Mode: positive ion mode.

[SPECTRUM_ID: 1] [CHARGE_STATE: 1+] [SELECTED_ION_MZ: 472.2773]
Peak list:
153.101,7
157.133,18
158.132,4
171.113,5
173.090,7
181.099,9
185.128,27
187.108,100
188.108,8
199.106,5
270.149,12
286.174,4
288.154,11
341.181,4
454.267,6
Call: Likely formula C21H37N5O7 ([M+H]+, ion C21H38N5O7+). Likely class: Polypeptides. (p = 0.91). It comes off at 95 s.
Candidates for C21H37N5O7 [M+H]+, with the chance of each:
- CC(C)CC(N)C(=O)NC(C)C(=O)NC(C(=O)N1CCCC1C(=O)NC(C)C(=O)O)C(C)O (in silico) 8%
- CCC(C)C(N)C(=O)NC(C)C(=O)NC(C(=O)N1CCCC1C(=O)NC(C)C(=O)O)C(C)O (in silico) 3%
- something else 89%

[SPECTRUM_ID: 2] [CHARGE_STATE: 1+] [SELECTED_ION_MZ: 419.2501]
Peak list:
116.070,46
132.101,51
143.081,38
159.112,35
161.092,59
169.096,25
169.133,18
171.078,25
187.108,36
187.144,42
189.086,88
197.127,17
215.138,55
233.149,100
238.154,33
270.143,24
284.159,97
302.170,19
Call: Likely formula C18H34N4O7 ([M+H]+, ion C18H35N4O7+). (p = 0.97). It comes off at 110 s.
Candidates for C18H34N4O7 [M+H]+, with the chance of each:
- CC(C)CC(NC(=O)C(NC(=O)C(CO)NC(=O)C(N)C(C)C)C(C)O)C(=O)O (in silico) 7%
- CCC(C)C(NC(=O)C(NC(=O)C(CO)NC(=O)C(N)C(C)C)C(C)O)C(=O)O (in silico) 6%
- something else 87%

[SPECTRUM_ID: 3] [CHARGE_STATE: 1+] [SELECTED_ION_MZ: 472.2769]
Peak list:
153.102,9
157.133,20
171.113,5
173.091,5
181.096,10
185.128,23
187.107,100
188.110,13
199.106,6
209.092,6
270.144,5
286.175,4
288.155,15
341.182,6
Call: Likely formula C21H37N5O7 ([M+H]+, ion C21H38N5O7+). (p = 0.93). It comes off at 111 s.
Candidates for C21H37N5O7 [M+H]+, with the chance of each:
- CC(C)CC(N)C(=O)NC(C)C(=O)NC(C(=O)N1CCCC1C(=O)NC(C)C(=O)O)C(C)O (in silico) 8%
- CCC(C)C(N)C(=O)NC(C)C(=O)NC(C(=O)N1CCCC1C(=O)NC(C)C(=O)O)C(C)O (in silico) 3%
- something else 89%

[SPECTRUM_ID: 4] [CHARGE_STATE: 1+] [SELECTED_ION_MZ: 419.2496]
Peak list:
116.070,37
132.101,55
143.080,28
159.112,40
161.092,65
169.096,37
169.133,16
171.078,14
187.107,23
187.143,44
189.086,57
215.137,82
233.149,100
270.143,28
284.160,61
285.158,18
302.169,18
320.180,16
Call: Main product ions: 284.160 C13H22N3O4+, 233.149 C10H21N2O4+, 215.137 C10H19N2O3+, 189.086 C7H13N2O4+, 161.092 C6H13N2O3+, 132.101 C6H14NO2+. Likely formula C18H34N4O7 ([M+H]+, ion C18H35N4O7+). (p = 0.97). It comes off at 111 s.
Candidates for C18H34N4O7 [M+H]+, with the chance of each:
- CC(C)CC(NC(=O)C(NC(=O)C(CO)NC(=O)C(N)C(C)C)C(C)O)C(=O)O (in silico) 7%
- CCC(C)C(NC(=O)C(NC(=O)C(CO)NC(=O)C(N)C(C)C)C(C)O)C(=O)O (in silico) 6%
- something else 87%

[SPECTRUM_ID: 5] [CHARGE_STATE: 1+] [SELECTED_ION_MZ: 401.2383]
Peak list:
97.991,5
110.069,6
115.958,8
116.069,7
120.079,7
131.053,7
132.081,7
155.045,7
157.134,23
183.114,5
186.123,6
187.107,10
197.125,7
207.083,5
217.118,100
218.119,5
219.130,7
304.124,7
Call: The ion is C18H33N4O6+. Another ion of the same compound would help confirm this. (p = 0.92). It comes off at 114 s.

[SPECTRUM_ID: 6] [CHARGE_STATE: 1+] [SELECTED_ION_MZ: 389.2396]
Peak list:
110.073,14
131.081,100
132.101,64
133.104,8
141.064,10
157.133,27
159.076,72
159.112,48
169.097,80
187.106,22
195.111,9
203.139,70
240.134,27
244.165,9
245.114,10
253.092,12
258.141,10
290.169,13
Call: Peaks explained: 169.097 C8H13N2O2+, 131.081 C5H11N2O2+. Likely formula C17H32N4O6 ([M+H]+, ion C17H33N4O6+). Likely class: Polypeptides. (p = 0.94). It comes off at 129 s.
Candidates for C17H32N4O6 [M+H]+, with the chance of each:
- CC(C)CC(NC(=O)C(C)NC(=O)C(CO)NC(=O)C(N)C(C)C)C(=O)O (in silico) 6%
- CCC(C)C(NC(=O)C(C)NC(=O)C(CO)NC(=O)C(N)C(C)C)C(=O)O (in silico) 4%
- something else 90%

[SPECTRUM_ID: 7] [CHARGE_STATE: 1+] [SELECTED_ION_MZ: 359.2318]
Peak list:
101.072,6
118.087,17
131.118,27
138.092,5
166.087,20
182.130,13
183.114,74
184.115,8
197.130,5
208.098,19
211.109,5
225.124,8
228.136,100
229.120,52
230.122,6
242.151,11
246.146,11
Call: Likely formula C16H30N4O5 ([M+H]+, ion C16H31N4O5+). Likely class: Carboxylic acids and derivatives. (p = 0.96). It comes off at 140 s.
Candidates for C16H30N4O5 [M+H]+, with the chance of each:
- Ile-Gln-Val, CCC(C)C(N)C(=O)NC(CCC(N)=O)C(=O)NC(C(=O)O)C(C)C 18%
- Leu-Gln-Val, CC(C)CC(N)C(=O)NC(CCC(N)=O)C(=O)NC(C(=O)O)C(C)C 9%
- something else 73%

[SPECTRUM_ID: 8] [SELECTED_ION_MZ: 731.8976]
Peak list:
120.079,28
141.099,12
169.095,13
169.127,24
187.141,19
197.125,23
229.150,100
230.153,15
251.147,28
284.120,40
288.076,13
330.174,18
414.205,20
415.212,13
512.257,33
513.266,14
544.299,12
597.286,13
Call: Not annotated. It comes off at 196 s.

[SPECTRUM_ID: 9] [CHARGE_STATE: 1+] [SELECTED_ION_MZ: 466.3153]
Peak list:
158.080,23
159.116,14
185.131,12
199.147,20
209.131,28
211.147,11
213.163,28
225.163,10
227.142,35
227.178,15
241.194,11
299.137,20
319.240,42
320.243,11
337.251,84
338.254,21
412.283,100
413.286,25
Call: Tentative: glycocholic acid (C26H43NO6, [M+H]+), CC(CCC(O)=NCC(=O)O)C1CCC2C3C(O)CC4CC(O)CCC4(C)C3CC(O)C12C, or a close isomer. Ambiguous: glycohyocholic acid (CC(CCC(=O)NCC(=O)O)C1CCC2C3C(O)C(O)C4CC(O)CCC4(C)C3CCC12C) fits too. It comes off at 214 s.

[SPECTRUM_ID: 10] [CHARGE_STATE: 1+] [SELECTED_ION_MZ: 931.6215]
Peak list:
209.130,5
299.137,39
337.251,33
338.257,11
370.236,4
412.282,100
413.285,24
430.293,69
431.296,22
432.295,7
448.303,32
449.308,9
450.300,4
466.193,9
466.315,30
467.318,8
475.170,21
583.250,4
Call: Peaks explained: 430.293 C26H40NO4+, 412.282 C26H38NO3+, 337.251 C24H33O+, 299.137 C17H19N2O3+. The ion is C52H87N2O12+. (p = 1.00). It comes off at 215 s.

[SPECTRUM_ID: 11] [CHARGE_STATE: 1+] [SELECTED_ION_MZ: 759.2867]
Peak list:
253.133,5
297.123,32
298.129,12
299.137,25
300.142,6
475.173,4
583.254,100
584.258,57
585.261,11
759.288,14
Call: Main product ions: 299.137 C17H19N2O3+, 297.123 C17H17N2O3+, 253.133 C16H17N2O+. Likely formula C39H42N4O12 ([M+H]+, ion C39H43N4O12+). (p = 0.93). It comes off at 218 s.

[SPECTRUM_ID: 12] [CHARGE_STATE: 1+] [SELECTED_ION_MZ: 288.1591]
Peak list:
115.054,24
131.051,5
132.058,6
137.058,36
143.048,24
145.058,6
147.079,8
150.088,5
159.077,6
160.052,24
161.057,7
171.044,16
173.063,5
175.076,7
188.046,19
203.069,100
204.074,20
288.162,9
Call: The ion is C17H22NO3+. (p = 1.00). It comes off at 224 s.

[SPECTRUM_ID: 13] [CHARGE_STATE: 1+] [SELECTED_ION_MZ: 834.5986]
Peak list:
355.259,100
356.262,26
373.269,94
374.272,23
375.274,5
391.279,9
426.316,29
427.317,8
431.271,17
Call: Fragment formulas: 431.271 C33H35+, 426.316 C31H40N+, 355.259 C24H35O2+. The ion is C48H84NO10+. (p = 0.97). It comes off at 248 s.

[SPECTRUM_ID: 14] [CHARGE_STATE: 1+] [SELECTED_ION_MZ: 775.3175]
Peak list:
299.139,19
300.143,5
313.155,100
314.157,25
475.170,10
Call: Likely formula C40H46N4O12 ([M+H]+, ion C40H47N4O12+). (p = 0.97). It comes off at 279 s.

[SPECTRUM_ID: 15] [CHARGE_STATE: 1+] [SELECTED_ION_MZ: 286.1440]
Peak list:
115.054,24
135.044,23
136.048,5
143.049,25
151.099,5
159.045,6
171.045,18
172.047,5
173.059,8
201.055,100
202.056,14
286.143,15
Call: Assigned ions: 201.055 C12H9O3+, 143.049 C10H7O+. Formula C17H19NO3, ion [M+H]+. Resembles Piperine (O=C(C=CC=Cc1ccc2c(c1)OCO2)N1CCCCC1) but not peak for peak; possibly an isomer. It comes off at 280 s.

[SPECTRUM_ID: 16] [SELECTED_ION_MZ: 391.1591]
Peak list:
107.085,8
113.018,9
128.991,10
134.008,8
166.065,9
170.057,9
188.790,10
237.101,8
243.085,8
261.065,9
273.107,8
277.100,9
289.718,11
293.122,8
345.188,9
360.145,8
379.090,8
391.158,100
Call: Not annotated. It comes off at 355 s.

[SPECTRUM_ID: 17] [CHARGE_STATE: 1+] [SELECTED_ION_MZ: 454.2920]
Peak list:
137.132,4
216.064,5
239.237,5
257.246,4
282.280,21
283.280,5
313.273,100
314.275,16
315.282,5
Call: Peaks explained: 313.273 C19H37O3+, 282.280 C18H36NO+. lysophosphatidylethanolamine; LPE 16:0; C21H44NO7P; [M+H]+. It comes off at 374 s.

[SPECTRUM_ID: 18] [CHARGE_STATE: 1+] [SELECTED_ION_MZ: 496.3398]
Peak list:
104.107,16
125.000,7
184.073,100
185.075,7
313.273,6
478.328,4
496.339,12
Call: Level 3: LPC 16:0 | C24H50NO7P | [M+H]+. It comes off at 379 s.

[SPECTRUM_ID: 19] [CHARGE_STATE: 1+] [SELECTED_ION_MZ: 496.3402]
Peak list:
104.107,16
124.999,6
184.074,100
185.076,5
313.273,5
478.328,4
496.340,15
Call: Fragment formulas: 313.273 C19H37O3+, 184.074 C5H15NO4P+, 124.999 C2H6O4P+, 104.107 C5H14NO+. lysophosphatidylcholine; LPC 16:0; C24H50NO7P; [M+H]+. It comes off at 380 s.

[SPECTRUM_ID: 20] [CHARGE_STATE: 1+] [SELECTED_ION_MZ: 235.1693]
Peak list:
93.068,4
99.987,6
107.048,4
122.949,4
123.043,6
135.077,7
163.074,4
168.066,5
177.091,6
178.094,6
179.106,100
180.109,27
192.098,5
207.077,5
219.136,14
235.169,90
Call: Likely formula C15H22O2 ([M+H]+, ion C15H23O2+). (p = 0.92). It comes off at 382 s.

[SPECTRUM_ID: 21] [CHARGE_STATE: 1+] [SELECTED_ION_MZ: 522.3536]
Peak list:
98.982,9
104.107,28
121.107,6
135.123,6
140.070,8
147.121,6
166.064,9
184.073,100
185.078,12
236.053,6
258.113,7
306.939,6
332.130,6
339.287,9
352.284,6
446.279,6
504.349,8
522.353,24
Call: Fragments are those of a lysophosphatidylcholine. Mass fits LPC 18:1, C26H52NO7P, as [M+H]+. It comes off at 397 s.

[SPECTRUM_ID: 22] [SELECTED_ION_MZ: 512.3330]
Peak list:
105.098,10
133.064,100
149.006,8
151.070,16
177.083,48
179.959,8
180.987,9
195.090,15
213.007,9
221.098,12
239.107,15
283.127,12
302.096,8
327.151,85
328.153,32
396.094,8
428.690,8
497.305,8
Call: No confident match or formula. It comes off at 451 s.

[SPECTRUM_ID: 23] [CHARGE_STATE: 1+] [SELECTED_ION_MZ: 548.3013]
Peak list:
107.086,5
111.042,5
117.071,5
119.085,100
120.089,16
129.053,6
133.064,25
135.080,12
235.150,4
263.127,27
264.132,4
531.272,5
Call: Formula only (level 4): ion C22H42N7O9+; adduct uncertain. It comes off at 593 s.

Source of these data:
Organism: Homo sapiens
MS platform: maXis
Preparation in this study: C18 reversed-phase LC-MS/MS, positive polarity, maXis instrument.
Clinical group: inflammatory bowel disease
Material: stool
Method: C18 LC-MS/MS, positive mode, maXis
Data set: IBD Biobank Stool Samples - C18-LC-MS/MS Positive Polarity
